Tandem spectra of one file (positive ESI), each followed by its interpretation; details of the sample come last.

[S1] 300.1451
56.050; 39 | 69.034; 59 C4H5O+ | 70.066; 72 C4H8N+ | 87.045; 306 C4H7O2+ | 95.050; 179 C6H7O+ | 98.061; 64 C5H8NO+ | 107.050; 70 C7H7O+ | 116.071; 255 C5H10NO2+ | 118.087; 60 C5H12NO2+ | 123.044; 166 C7H7O2+ | 132.066; 999 C5H10NO3+ | 135.044; 54 C8H7O2+ | 185.092; 24 | 199.107; 51 | 223.097; 44 C12H15O4+ (loss of C2H7NO2) | 265.107; 44 C14H17O5+ (loss of H2O + NH3) | 282.134; 324 C14H20NO5+ (loss of H2O) | 300.145; 409 C14H22NO6+ (precursor)
Which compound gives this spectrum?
Composition C14H22NO6+; not identified further. Confidence 0.94. tR 5.7 min.

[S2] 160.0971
55.055; 32 | 56.050; 52 C3H6N+ | 58.066; 35 | 69.071; 15 | 70.066; 57 C4H8N+ (loss of C3H6O3) | 72.082; 27 | 84.045; 12 | 86.061; 65 C4H8NO+ (loss of C3H6O2) | 86.097; 25 | 87.068; 13 | 96.081; 62 C6H10N+ (loss of CH2O2 + H2O) | 100.076; 999 C5H10NO+ (loss of C2H4O2) | 101.060; 12 | 114.092; 727 C6H12NO+ (loss of CH2O2) | 114.128; 370 | 124.076; 13 | 142.086; 56 C7H12NO2+ (loss of H2O) | 160.097; 352 C7H14NO3+ (precursor)
Which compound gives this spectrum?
Ion C7H14NO3+, likely [M+H]+ of C7H13NO3; structure open. Class: Carboxylic acids and derivatives. Confidence 0.94. tR 5.7 min.
Possible structures for C7H13NO3 [M+H]+ (probability): 0.15 CC(=O)C(C)NC(C)C(=O)O (in silico); 0.04 2-[[(2S)-1-oxobutan-2-yl]amino]propanoic acid, CCC(C=O)NC(C)C(=O)O; 0.81 none of these

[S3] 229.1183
69.071; 20 | 70.066; 780 C4H8N+ | 82.066; 27 | 86.097; 345 C5H12N+ | 89.917; 22 | 96.069; 20 | 107.871; 21 | 109.077; 25 | 116.071; 652 C5H10NO2+ | 137.080; 20 | 139.086; 97 C7H11N2O+ (loss of C3H6O3) | 181.097; 33 C9H13N2O2+ (loss of CH4O2) | 182.105; 22 | 193.099; 44 | 200.116; 105 | 211.108; 168 C10H15N2O3+ (loss of H2O) | 212.037; 72 | 229.118; 999 C10H17N2O4+ (precursor)
Identity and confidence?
Composition C10H17N2O4+; not identified further. Confidence 0.98. tR 5.8 min.

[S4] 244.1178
55.055; 151 C4H7+ | 70.066; 35 | 79.055; 33 | 94.066; 44 C6H8N+ | 100.076; 35 | 101.060; 40 | 106.066; 39 | 110.060; 36 | 124.076; 90 C7H10NO+ | 134.060; 458 C8H8NO+ | 152.070; 999 C8H10NO2+ (loss of C3H8O3) | 166.086; 42 C9H12NO2+ (loss of C2H6O3) | 176.092; 40 | 196.097; 884 C10H14NO3+ (loss of CH4O2) | 198.112; 88 | 208.097; 122 C11H14NO3+ (loss of 2 H2O) | 226.108; 344 C11H16NO4+ (loss of H2O) | 244.118; 861 C11H18NO5+ (precursor)
Identity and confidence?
Ion C11H18NO5+, likely [M+H]+ of C11H17NO5; structure open. Class: Pyridines and derivatives. Confidence 0.92. tR 5.8 min.

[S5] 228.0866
55.055; 33 C4H7+ | 75.045; 15 C3H7O2+ | 82.044; 14 | 82.050; 15 | 107.879; 12 | 108.081; 108 C7H10N+ | 110.061; 13 C6H8NO+ | 136.076; 220 C8H10NO+ (loss of C2H4O4) | 138.055; 97 C7H8NO2+ (loss of C3H6O3) | 152.071; 143 C8H10NO2+ (loss of C2H4O3) | 153.079; 31 C8H11NO2+• | 164.071; 39 C9H10NO2+ (loss of CH2O2 + H2O) | 166.087; 18 C9H12NO2+ (loss of CH2O3) | 182.081; 195 C9H12NO3+ (loss of CH2O2) | 182.117; 16 | 210.076; 113 C10H12NO4+ (loss of H2O) | 210.111; 126 | 228.087; 999 C10H14NO5+ (precursor)
What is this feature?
Ion C10H14NO5+, likely [M+H]+ of C10H13NO5; structure open. Confidence 0.96. tR 5.9 min.

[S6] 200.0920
56.050; 23 C3H6N+ | 70.066; 56 C4H8N+ | 86.061; 42 C4H8NO+ | 94.065; 45 C6H8N+ | 108.081; 21 | 110.060; 25 C6H8NO+ (loss of C3H6O3) | 122.060; 105 C7H8NO+ (loss of C2H6O3) | 123.068; 54 | 126.055; 555 C6H8NO2+ (loss of C3H6O2) | 132.066; 255 C5H10NO3+ (loss of C4H4O) | 136.076; 177 C8H10NO+ (loss of CH2O2 + H2O) | 142.086; 25 C7H12NO2+ (loss of C2H2O2) | 152.071; 76 C8H10NO2+ (loss of CH4O2) | 154.086; 108 C8H12NO2+ (loss of CH2O2) | 158.081; 44 C7H12NO3+ (loss of C2H2O) | 164.070; 96 C9H10NO2+ (loss of 2 H2O) | 182.081; 324 C9H12NO3+ (loss of H2O) | 200.091; 999 C9H14NO4+ (precursor)
Which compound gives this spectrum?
Ion C9H14NO4+, likely [M+H]+ of C9H13NO4; structure open. Confidence 0.83. tR 6.0 min.
Possible structures for C9H13NO4 [M+H]+ (probability): 0.15 Cc1ncc(CO)c(C(O)CO)c1O (in silico); 0.05 1-(3-hydroxy-6-methyl-2-pyridinyl)propane-1,2,3-triol, Cc1ccc(O)c(C(O)C(O)CO)n1; 0.04 CC(=O)C1=CC(=O)CC(O)C(CO)N1; 0.76 none of these

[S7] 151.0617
55.030; 12 C2H3N2+ (loss of C4H4N2O) | 82.041; 26 C3H4N3+ (loss of C3H3NO) | 92.025; 12 C4H2N3+ (loss of C2H5NO) | 105.070; 13 | 107.025; 11 C5H3N2O+ (loss of CH4N2) | 108.056; 40 C5H6N3+ (loss of HNCO) | 110.035; 81 C4H4N3O+ (loss of C2H3N) | 133.051; 58 C6H5N4+ (loss of H2O) | 134.035; 14 C6H4N3O+ (loss of NH3) | 151.062; 999 C6H7N4O+ (precursor)
Annotation?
Level 3: related to the [M+H]+ ion of Hypoxanthine, O=c1[nH]cnc2[nH]cnc12, with +CH2 (+14.0157 Da). That gives C6H6N4O ([M+H]+). Probably one more CH2 (methylated form or homolog); the site is not known. Treat the relationship as a lead only. tR 6.1 min.

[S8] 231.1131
70.066; 56 | 74.024; 52 C2H4NO2+ | 88.076; 247 | 112.076; 68 | 118.065; 61 C8H8N+ | 118.086; 80 | 130.066; 233 C9H8N+ indolylmethyl (quinolinium) | 143.073; 335 C10H9N+• | 144.081; 84 C10H10N+ (loss of C3H5NO2) | 146.060; 61 C9H8NO+ (loss of C4H7NO) | 154.065; 66 C11H8N+ (loss of C2H7NO2) | 156.081; 58 C11H10N+ (loss of C2H5NO2) | 158.097; 999 C11H12N+ (loss of C2H3NO2) | 167.073; 51 | 168.081; 184 C12H10N+ (loss of CH5NO2) | 188.071; 385 C11H10NO2+ (loss of C2H5N) | 214.086; 451 C13H12NO2+ (loss of NH3) | 231.112; 473 C13H15N2O2+ (precursor)
Which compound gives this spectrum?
[M+H]+, C13H14N2O2, CC1NC(C(=O)O)Cc2c1[nH]c1ccccc21, Tetrahydroharman-3-carboxylic acid [level 2]. Belongs to Alkaloids and derivatives / Harmala alkaloids. tR 6.1 min.

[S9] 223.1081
55.055; 73 C4H7+ | 59.050; 9 C3H7O+ | 68.050; 69 C4H6N+ | 80.050; 9 C5H6N+ | 83.050; 9 C5H7O+ | 95.061; 8 C5H7N2+ | 101.060; 27 C5H9O2+ | 105.045; 9 C6H5N2+ | 106.065; 10 C7H8N+ | 120.081; 17 C8H10N+ | 123.056; 81 C6H7N2O+ | 150.091; 8 C9H12NO+ (loss of C2H3NO2) | 162.091; 25 C10H12NO+ (loss of CH3NO2) | 176.071; 19 C10H10NO2+ (loss of CH5NO) | 180.102; 145 C10H14NO2+ (loss of HNCO) | 194.081; 21 C10H12NO3+ (loss of CH3N) | 205.098; 38 C11H13N2O2+ (loss of H2O) | 223.108; 999 C11H15N2O3+ (precursor)
Annotation?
Composition C11H15N2O3+; not identified further. Confidence 0.95. tR 6.1 min.

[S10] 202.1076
55.055; 47 C4H7+ | 58.066; 45 C3H8N+ | 84.045; 161 C4H6NO+ | 86.061; 36 | 86.097; 131 C5H12N+ | 98.061; 83 C5H8NO+ | 100.076; 92 C5H10NO+ | 107.872; 38 | 110.097; 106 C7H12N+ (loss of C2H4O4) | 114.055; 40 | 138.091; 206 C8H12NO+ (loss of CH2O2 + H2O) | 142.050; 34 | 142.085; 38 | 156.065; 76 C7H10NO3+ (loss of C2H6O) | 156.102; 149 C8H14NO2+ (loss of CH2O2) | 166.086; 264 C9H12NO2+ (loss of 2 H2O) | 184.097; 999 C9H14NO3+ (loss of H2O) | 202.108; 869 C9H16NO4+ (precursor)
Annotation?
Composition C9H16NO4+; not identified further. Confidence 1.00. tR 6.1 min.

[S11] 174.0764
55.019; 19 C3H3O+ | 60.045; 122 C2H6NO+ | 68.050; 15 C4H6N+ | 69.034; 53 C4H5O+ | 72.045; 35 C3H6NO+ | 82.066; 12 C5H8N+ (loss of C2H4O4) | 85.029; 17 | 86.061; 50 C4H8NO+ (loss of C3H4O3) | 87.045; 18 C4H7O2+ (loss of C3H5NO2) | 96.045; 53 C5H6NO+ (loss of C2H6O3) | 97.029; 88 C5H5O2+ (loss of C2H7NO2) | 114.055; 999 C5H8NO2+ (loss of C2H4O2) | 128.071; 204 C6H10NO2+ (loss of CH2O2) | 132.067; 44 C5H10NO3+ (loss of C2H2O) | 138.056; 13 C7H8NO2+ (loss of 2 H2O) | 156.066; 284 C7H10NO3+ (loss of H2O) | 156.102; 282 | 174.076; 287 C7H12NO4+ (precursor)
Identity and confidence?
Level 3: related to the [M+H]+ ion of Alaremycin 2, CC(=O)NC(C)C(=O)CCC(=O)O, with -CH2 (-14.0157 Da). That gives C7H11NO4 ([M+H]+). The scaffold is a hypothesis. tR 6.2 min.

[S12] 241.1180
55.055; 76 C4H7+ | 68.050; 59 C4H6N+ | 70.066; 47 C4H8N+ | 77.896; 22 | 77.928; 15 | 77.941; 15 | 80.050; 17 | 85.100; 21 | 85.105; 14 | 98.061; 29 | 103.018; 13 | 107.875; 16 | 123.056; 50 C6H7N2O+ | 126.055; 16 | 180.102; 66 C10H14NO2+ (loss of CH3NO2) | 200.092; 17 | 223.108; 999 C11H15N2O3+ (loss of H2O) | 241.120; 291 C11H17N2O4+ (precursor)
Best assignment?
Ion formula probably C11H17N2O4+. Confidence 0.68. tR 6.2 min.

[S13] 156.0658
53.039; 31 | 55.019; 29 | 55.055; 30 | 68.050; 115 C4H6N+ (loss of C3H4O3) | 69.071; 29 | 81.989; 25 | 82.066; 72 C5H8N+ (loss of C2H2O3) | 84.045; 50 C4H6NO+ (loss of C3H4O2) | 95.061; 83 | 96.045; 994 C5H6NO+ (loss of C2H4O2) | 96.064; 168 | 110.060; 239 C6H8NO+ (loss of CH2O2) | 110.072; 34 | 110.080; 31 | 114.056; 135 C5H8NO2+ (loss of C2H2O) | 138.055; 999 C7H8NO2+ (loss of H2O) | 138.074; 250 | 156.066; 235 C7H10NO3+ (precursor)
Annotation?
Composition C7H10NO3+; not identified further. Confidence 1.00. tR 6.2 min.
Possible structures for C7H11NO4 [M+H-H2O]+ (probability): 0.08 4-amino-5,6-dioxoheptanoic acid, CC(=O)C(=O)C(N)CCC(=O)O; 0.03 CC(=O)C(=O)NCCCC(=O)O (in silico); 0.89 none of these

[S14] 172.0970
55.055; 40 C4H7+ | 69.034; 16 | 69.058; 29 | 72.045; 19 | 82.066; 21 | 83.074; 86 | 84.081; 88 C5H10N+ (loss of C3H4O3) | 86.061; 35 | 98.097; 51 C6H12N+ (loss of C2H2O3) | 101.060; 15 | 114.066; 29 | 126.092; 999 C7H12NO+ (loss of CH2O2) | 154.086; 83 C8H12NO2+ (loss of H2O) | 172.097; 651 C8H14NO3+ (precursor)
What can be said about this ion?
Ion C8H14NO3+, likely [M+H]+ of C8H13NO3; structure open. Confidence 0.97. tR 6.2 min.

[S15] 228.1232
55.055; 110 C4H7+ | 59.050; 24 | 82.066; 44 C5H8N+ | 100.076; 20 | 101.060; 23 | 108.081; 41 C7H10N+ | 110.060; 75 C6H8NO+ | 136.076; 60 C8H10NO+ (loss of C3H8O3) | 136.087; 50 | 138.055; 22 | 152.071; 21 | 182.080; 21 | 182.094; 61 | 182.118; 53 C10H16NO2+ (loss of CH2O2) | 192.102; 44 C11H14NO2+ (loss of 2 H2O) | 210.090; 55 | 210.113; 999 C11H16NO3+ (loss of H2O) | 228.121; 216 C11H18NO4+ (precursor)
Identity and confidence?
Ion C11H18NO4+, likely [M+H]+ of C11H17NO4; structure open. Confidence 0.83. tR 6.3 min.

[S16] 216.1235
68.050; 21 | 70.066; 89 C4H8N+ | 77.940; 21 | 78.051; 22 | 78.056; 20 | 82.066; 54 C5H8N+ | 84.081; 21 | 100.076; 31 | 110.097; 30 | 124.076; 75 C7H10NO+ (loss of C3H8O3) | 138.091; 114 C8H12NO+ (loss of C2H6O3) | 152.071; 228 C8H10NO2+ (loss of C2H8O2) | 152.107; 123 C9H14NO+ (loss of CH2O2 + H2O) | 170.081; 54 C8H12NO3+ (loss of C2H6O) | 180.102; 146 C10H14NO2+ (loss of 2 H2O) | 198.078; 260 | 198.112; 999 C10H16NO3+ (loss of H2O) | 216.122; 199 C10H18NO4+ (precursor)
Best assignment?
Composition C10H18NO4+; not identified further. Confidence 0.98. tR 6.3 min.

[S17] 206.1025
77.879; 41 | 85.039; 44 | 85.068; 46 | 85.121; 42 | 97.970; 43 | 99.068; 53 | 107.877; 51 | 111.045; 55 C6H7O2+ (loss of C2H9NO3) | 112.077; 173 C6H10NO+ (loss of C2H6O4) | 125.060; 43 C7H9O2+ (loss of CH7NO3) | 152.071; 52 C8H10NO2+ (loss of 3 H2O) | 153.055; 135 C8H9O3+ (loss of 2 H2O + NH3) | 164.093; 163 C6H14NO4+ (loss of C2H2O) | 170.081; 52 C8H12NO3+ (loss of 2 H2O) | 171.066; 205 C8H11O4+ (loss of H2O + NH3) | 182.027; 46 | 188.092; 999 C8H14NO4+ (loss of H2O) | 206.103; 172 C8H16NO5+ (precursor)
What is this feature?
Ion formula probably C8H16NO5+. Confidence 0.89. tR 6.3 min.
Possible structures for C8H15NO5 [M+H]+ (probability): 0.12 1-Deoxy-N-acetylglucosamine, CC(=O)NC1COC(CO)C(O)C1O; 0.88 none of these

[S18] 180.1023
80.050; 12 C5H6N+ | 85.039; 10 | 85.070; 12 | 89.060; 9 | 89.076; 9 | 91.055; 10 C7H7+ (loss of C3H7NO2) | 117.055; 11 | 118.087; 11 | 119.073; 14 C8H9N+• | 120.081; 28 C8H10N+ (loss of C2H4O2) | 121.089; 16 C8H11N+• | 132.053; 11 | 133.052; 50 C8H7NO+• | 134.097; 71 C9H12N+ (loss of CH2O2) | 147.068; 16 C9H9NO+• | 152.107; 9 C9H14NO+ (loss of CO) | 162.092; 32 C10H12NO+ (loss of H2O) | 180.102; 999 C10H14NO2+ (precursor)
Identity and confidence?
Ion C10H14NO2+, likely [M+H]+ of C10H13NO2; structure open. Confidence 0.89. tR 6.5 min.
Possible structures for C10H13NO2 [M+H]+ (probability): 0.26 fusaric acid, CCCCc1ccc(C(=O)O)nc1; 0.06 2-ethyl-7-hydroxy-6,7-dihydro-5H-indolizin-3-one, CCC1=CC2=CC(O)CCN2C1=O; 0.68 none of these

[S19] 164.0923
56.050; 123 C3H6N+ | 57.034; 33 | 70.066; 24 | 72.046; 65 | 74.061; 494 C3H8NO+ (loss of C3H6O3) | 75.027; 284 | 77.918; 25 | 88.076; 29 | 100.025; 39 | 100.076; 37 | 107.885; 27 | 118.086; 114 C5H12NO2+ (loss of CH2O2) | 122.060; 30 | 123.044; 27 | 136.076; 33 | 136.097; 513 C5H14NO3+ (loss of CO) | 146.081; 999 C6H12NO3+ (loss of H2O) | 164.093; 140 C6H14NO4+ (precursor)
Best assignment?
Ion C6H14NO4+, likely [M+H]+ of C6H13NO4; structure open. Confidence 0.97. tR 6.6 min.
Possible structures for C6H13NO4 [M+H]+ (probability): 0.28 N-(2,3-dihydroxypropyl)-N-(2-hydroxyethyl)formamide, O=CN(CCO)CC(O)CO; 0.72 none of these

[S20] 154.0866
59.050; 66 C3H7O+ (loss of C5H5NO) | 72.074; 6 | 80.050; 8 | 81.981; 6 | 81.996; 5 | 82.066; 12 C5H8N+ (loss of C3H4O2) | 94.065; 8 | 96.045; 245 C5H6NO+ (loss of C3H6O) | 104.049; 5 | 107.881; 8 | 108.045; 36 C6H6NO+ (loss of C2H6O) | 108.081; 9 | 110.060; 119 C6H8NO+ (loss of C2H4O) | 126.055; 54 C6H8NO2+ (loss of C2H4) | 126.092; 7 | 136.075; 45 C8H10NO+ (loss of H2O) | 154.086; 999 C8H12NO2+ (precursor)
Annotation?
Composition C8H12NO2+; not identified further. Confidence 1.00. tR 6.6 min.

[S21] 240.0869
67.055; 11 C5H7+ | 94.066; 62 C6H8N+ | 106.066; 15 C7H8N+ | 107.050; 10 C7H7O+ | 114.067; 22 | 122.060; 45 C7H8NO+ | 123.068; 197 C7H9NO+• | 126.067; 47 | 138.055; 23 C7H8NO2+ | 148.076; 24 C9H10NO+ (loss of C2H4O4) | 150.055; 163 C8H8NO2+ (loss of C3H6O3) | 164.071; 11 C9H10NO2+ (loss of C2H4O3) | 166.087; 22 C9H12NO2+ (loss of C2H2O3) | 176.071; 32 C10H10NO2+ (loss of CH2O2 + H2O) | 194.081; 228 C10H12NO3+ (loss of CH2O2) | 204.066; 11 C11H10NO3+ (loss of 2 H2O) | 222.076; 38 C11H12NO4+ (loss of H2O) | 240.087; 999 C11H14NO5+ (precursor)
Which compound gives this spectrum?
Ion C11H14NO5+, likely [M+H]+ of C11H13NO5; structure open. Confidence 0.81. tR 6.6 min.

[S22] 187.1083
55.055; 27 | 70.066; 34 | 77.995; 25 | 81.070; 94 C6H9+ | 83.061; 41 C4H7N2+ | 84.045; 30 | 95.061; 603 C5H7N2+ (loss of C3H8O3) | 98.097; 32 | 113.035; 277 C4H5N2O2+ (loss of C4H10O) | 116.071; 38 | 126.091; 80 C7H12NO+ (loss of CH3NO2) | 128.071; 33 | 139.087; 28 | 141.048; 145 | 146.081; 37 | 151.087; 39 | 169.098; 999 C8H13N2O2+ (loss of H2O) | 187.108; 850 C8H15N2O3+ (precursor)
What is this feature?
Composition C8H15N2O3+; not identified further. Confidence 0.92. tR 6.7 min.

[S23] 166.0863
79.055; 24 C6H7+ (loss of C3H5NO2) | 91.055; 15 C7H7+ (loss of C2H5NO2) | 93.070; 26 C7H9+ (loss of C2H3NO2) | 103.055; 151 C8H7+ (loss of CH5NO2) | 120.081; 999 C8H10N+ (loss of CH2O2) | 124.051; 30 | 131.050; 29 C9H7O+ (loss of H2O + NH3) | 148.051; 14 | 148.076; 10 | 149.046; 56 | 149.060; 20 C9H9O2+ (loss of NH3) | 166.087; 148 C9H12NO2+ (precursor)
Identity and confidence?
Phenylalanine, C9H11NO2, [M+H]+, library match (level 2). SMILES NC(Cc1ccccc1)C(=O)O A positional isomer or stereoisomer could give the same spectrum. Class: Organic acids and derivatives / Carboxylic acids and derivatives. tR 6.7 min.

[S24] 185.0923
55.055; 54 C4H7+ | 69.046; 84 C3H5N2+ | 70.066; 23 | 80.050; 58 C5H6N+ | 85.040; 72 C3H5N2O+ | 95.061; 31 | 97.040; 131 C4H5N2O+ (loss of C4H8O2) | 98.060; 31 | 103.033; 85 | 107.873; 22 | 123.055; 71 C6H7N2O+ (loss of C2H6O2) | 125.071; 26 | 139.086; 161 C7H11N2O+ (loss of CH2O2) | 143.045; 87 C5H7N2O3+ (loss of C3H6) | 144.066; 104 C6H10NO3+ (loss of C2H3N) | 150.055; 32 | 167.082; 999 C8H11N2O2+ (loss of H2O) | 185.092; 517 C8H13N2O3+ (precursor)
Which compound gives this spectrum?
Composition C8H13N2O3+; not identified further. Confidence 0.99. tR 6.8 min.

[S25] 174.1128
54.048; 8 | 58.934; 10 | 59.050; 39 C3H7O+ | 60.045; 8 | 68.050; 35 C4H6N+ | 70.066; 216 C4H8N+ | 82.066; 8 | 86.061; 14 | 96.045; 63 C5H6NO+ (loss of C3H10O2) | 110.061; 12 | 110.097; 184 C7H12N+ (loss of CH2O2 + H2O) | 114.055; 60 C5H8NO2+ (loss of C3H8O) | 128.071; 35 C6H10NO2+ (loss of C2H6O) | 128.107; 455 C7H14NO+ (loss of CH2O2) | 138.055; 40 | 156.066; 153 | 156.102; 420 C8H14NO2+ (loss of H2O) | 174.113; 999 C8H16NO3+ (precursor)
Identity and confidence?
Ion C8H16NO3+, likely [M+H]+ of C8H15NO3; structure open. Confidence 0.96. tR 6.8 min.
Possible structures for C8H15NO3 [M+H]+ (probability): 0.10 1-(2-hydroxypropyl)pyrrolidine-2-carboxylic acid, CC(O)CN1CCCC1C(=O)O; 0.90 none of these

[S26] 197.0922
65.040; 17 | 77.939; 19 | 77.943; 19 | 77.977; 18 | 78.034; 87 C5H4N+ | 92.050; 42 C6H6N+ | 119.061; 287 C7H7N2+ (loss of C2H6O3) | 133.076; 210 C8H9N2+ (loss of CH2O2 + H2O) | 136.076; 93 C8H10NO+ (loss of CH3NO2) | 151.087; 19 | 152.071; 18 | 153.074; 17 | 154.087; 53 C8H12NO2+ (loss of HNCO) | 161.071; 19 | 162.056; 44 C9H8NO2+ (loss of H2O + NH3) | 179.082; 999 C9H11N2O2+ (loss of H2O) | 180.066; 17 | 197.094; 433 C9H13N2O3+ (precursor)
Best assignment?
Composition C9H13N2O3+; not identified further. Confidence 0.98. tR 6.9 min.

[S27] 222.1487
55.055; 97 C4H7+ | 59.050; 29 C3H7O+ | 83.050; 17 C5H7O+ | 94.066; 8 | 101.060; 31 C5H9O2+ | 107.073; 89 C7H9N+• | 122.097; 268 C8H12N+ | 222.149; 999 C13H20NO2+ (precursor)
Which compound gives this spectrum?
Composition C13H20NO2+; not identified further. Confidence 1.00. tR 6.9 min.

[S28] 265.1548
55.055; 64 C4H7+ | 59.050; 17 C3H7O+ | 81.046; 12 C4H5N2+ | 83.050; 10 C5H7O+ | 101.060; 9 C5H9O2+ | 123.056; 21 C6H7N2O+ | 123.092; 76 C7H11N2+ | 124.063; 13 C6H8N2O+• | 147.092; 13 C9H11N2+ | 165.102; 106 C9H13N2O+ | 265.155; 999 C14H21N2O3+ (precursor)
Annotation?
Composition C14H21N2O3+; not identified further. Confidence 0.97. tR 6.9 min.

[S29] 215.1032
70.066; 117 C4H8N+ | 72.082; 100 C4H10N+ | 82.053; 30 | 82.066; 29 C5H8N+ | 83.061; 71 C4H7N2+ | 83.069; 17 | 96.069; 15 | 111.055; 100 C5H7N2O+ | 116.071; 42 C5H10NO2+ (loss of C4H5NO2) | 140.094; 15 | 141.102; 32 C7H13N2O+ (loss of C2H2O3) | 159.051; 13 | 169.097; 167 C8H13N2O2+ (loss of CH2O2) | 179.082; 37 C9H11N2O2+ (loss of 2 H2O) | 197.093; 96 C9H13N2O3+ (loss of H2O) | 197.111; 14 | 198.076; 54 C9H12NO4+ (loss of NH3) | 215.103; 999 C9H15N2O4+ (precursor)
What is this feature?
Ion C9H15N2O4+, likely [M+H]+ of C9H14N2O4; structure open. Confidence 0.82. tR 6.9 min.

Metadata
Organism or sample type: Homo sapiens
Mass spectrometer: Thermo Q Exactive HF hybrid Orbitrap
This injection: clinical group: peanut allergic; material: feces; allergic infant: Allergic 8 yrs; chromatography: HILIC; SeQuant ZIC-pHILIC (150 x 2.1 mm,5um)
Data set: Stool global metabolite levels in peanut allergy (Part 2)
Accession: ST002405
